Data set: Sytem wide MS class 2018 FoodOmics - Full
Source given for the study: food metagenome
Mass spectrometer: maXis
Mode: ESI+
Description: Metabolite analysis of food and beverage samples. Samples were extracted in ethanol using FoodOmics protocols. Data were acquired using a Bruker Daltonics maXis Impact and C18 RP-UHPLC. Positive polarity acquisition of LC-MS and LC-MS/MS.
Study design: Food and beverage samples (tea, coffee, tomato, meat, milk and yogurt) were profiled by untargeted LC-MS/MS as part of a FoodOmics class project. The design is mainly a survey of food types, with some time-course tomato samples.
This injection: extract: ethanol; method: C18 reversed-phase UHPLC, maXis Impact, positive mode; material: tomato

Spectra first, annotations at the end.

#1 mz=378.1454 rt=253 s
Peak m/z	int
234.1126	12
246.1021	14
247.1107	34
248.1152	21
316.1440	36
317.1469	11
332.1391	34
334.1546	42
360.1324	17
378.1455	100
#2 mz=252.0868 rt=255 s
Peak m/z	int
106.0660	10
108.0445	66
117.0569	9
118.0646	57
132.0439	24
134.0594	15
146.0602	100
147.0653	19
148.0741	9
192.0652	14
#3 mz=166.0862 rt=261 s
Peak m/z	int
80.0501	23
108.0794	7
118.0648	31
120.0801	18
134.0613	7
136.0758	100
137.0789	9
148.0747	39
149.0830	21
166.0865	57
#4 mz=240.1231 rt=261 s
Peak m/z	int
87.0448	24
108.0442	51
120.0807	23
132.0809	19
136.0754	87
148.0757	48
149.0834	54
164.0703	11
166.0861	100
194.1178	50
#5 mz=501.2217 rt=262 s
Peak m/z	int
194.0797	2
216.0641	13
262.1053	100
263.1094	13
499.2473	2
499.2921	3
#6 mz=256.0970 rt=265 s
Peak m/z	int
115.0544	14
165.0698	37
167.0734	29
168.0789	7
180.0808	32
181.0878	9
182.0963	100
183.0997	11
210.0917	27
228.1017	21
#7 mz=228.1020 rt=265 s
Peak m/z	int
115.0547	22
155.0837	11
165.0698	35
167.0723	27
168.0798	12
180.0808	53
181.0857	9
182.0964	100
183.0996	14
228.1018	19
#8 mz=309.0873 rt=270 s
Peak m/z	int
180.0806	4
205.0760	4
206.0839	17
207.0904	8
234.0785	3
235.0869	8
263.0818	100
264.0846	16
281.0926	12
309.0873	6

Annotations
1 (378.1454): Likely formula C21H19N3O4 ([M+H]+, ion C21H20N3O4+).
Peak assignments: 234.1126 C13H16NO3+ (loss of C8H4N2O); 246.1021 C16H12N3+ (loss of C5H8O4); 247.1107 C18H15O+ (loss of C3H5N3O3); 248.1152 C13H16N2O3+•; 316.1440 C20H18N3O+ (loss of CH2O3); 332.1391 C20H18N3O2+ (loss of CH2O2); 334.1546 C20H20N3O2+ (loss of CO2); 360.1324 C21H18N3O3+ (loss of H2O); 378.1455 C21H20N3O4+ (precursor)
Structure candidates for C21H19N3O4 [M+H]+, most likely first: 0.09 CCC1(O)C(=O)OCc2c1c(NC)c1n(c2=O)Cc2cc3ccccc3nc2-1; 0.06 CCC1(O)C(=O)OCc2c1cc1n(c2=O)Cc2cc3c(NC)cccc3nc2-1; 0.04 CCc1c2c(nc3cnccc13)-c1cc3c(c(=O)n1C2)COC(=O)C3(O)CC; 0.81 other
2 (252.0868): Likely formula C12H13NO5 ([M+H]+, ion C12H14NO5+).
Peak assignments: 106.0660 C7H8N+ (loss of C5H6O5); 108.0445 C6H6NO+ (loss of C6H8O4); 118.0646 C8H8N+ (loss of C4H6O5); 132.0439 C8H6NO+ (loss of C4H8O4); 134.0594 C8H8NO+ (loss of C4H6O4); 146.0602 C9H8NO+ (loss of C3H6O4); 192.0652 C10H10NO3+ (loss of C2H4O2)
3 (166.0862): Composition C9H12NO2+; not identified further. May be an in-source fragment.
Peak assignments: 80.0501 C5H6N+ (loss of C4H6O2); 118.0648 C8H8N+ (loss of CH4O2); 120.0801 C8H10N+ (loss of CH2O2); 136.0758 C8H10NO+ (loss of CH2O); 148.0747 C9H10NO+ (loss of H2O); 149.0830 C9H11NO+•; 166.0865 C9H12NO2+ (precursor)
4 (240.1231): Likely formula C12H17NO4 ([M+H]+, ion C12H18NO4+).
Peak assignments: 87.0448 C4H7O2+ (loss of C8H11NO2); 108.0442 C6H6NO+ (loss of C6H12O3); 120.0807 C8H10N+ (loss of C4H8O4); 132.0809 C9H10N+ (loss of C3H8O4); 136.0754 C8H10NO+ (loss of C4H8O3); 148.0757 C9H10NO+ (loss of C3H8O3); 149.0834 C9H11NO+•; 164.0703 C9H10NO2+ (loss of C3H8O2); 166.0861 C9H12NO2+ (loss of C3H6O2); 194.1178 C11H16NO2+ (loss of CH2O2)
5 (501.2217): Composition C24H34N2NaO8+; not identified further.
Peak assignments: 262.1053 C12H17NNaO4+
6 (256.0970): Likely formula C15H13NO3 ([M+H]+, ion C15H14NO3+).
Peak assignments: 115.0544 C9H7+ (loss of C6H7NO3); 165.0698 C13H9+ (loss of C2H5NO3); 167.0734 C12H9N+•; 180.0808 C13H10N+ (loss of C2H4O3); 182.0963 C13H12N+ (loss of C2H2O3); 210.0917 C14H12NO+ (loss of CH2O2); 228.1017 C14H14NO2+ (loss of CO)
Structure candidates for C15H13NO3 [M+H]+, most likely first: 0.56 O=Cc1ccc2n1C(Cc1ccccc1)C(=O)OC2; 0.04 O=C(O)Cc1cc2c([nH]1)C(=O)c1ccccc1CC2; 0.40 other
7 (228.1020): Composition C14H14NO2+; not identified further. Co-elutes with 6, which gives this ion as a fragment: possibly formed in the source.
Peak assignments: 115.0547 C9H7+ (loss of C5H7NO2); 165.0698 C13H9+ (loss of CH5NO2); 167.0723 C12H9N+•; 168.0798 C12H10N+ (loss of C2H4O2); 180.0808 C13H10N+ (loss of CH4O2); 182.0964 C13H12N+ (loss of CH2O2); 228.1018 C14H14NO2+ (precursor)
8 (309.0873): Composition C17H13N2O4+; not identified further. Likely class: Harmala alkaloids.
Peak assignments: 205.0760 C14H9N2+ (loss of C3H4O4); 206.0839 C14H10N2+•; 235.0869 C15H11N2O+ (loss of C2H2O3); 263.0818 C16H11N2O2+ (loss of CH2O2); 281.0926 C16H13N2O3+ (loss of CO); 309.0873 C17H13N2O4+ (precursor)
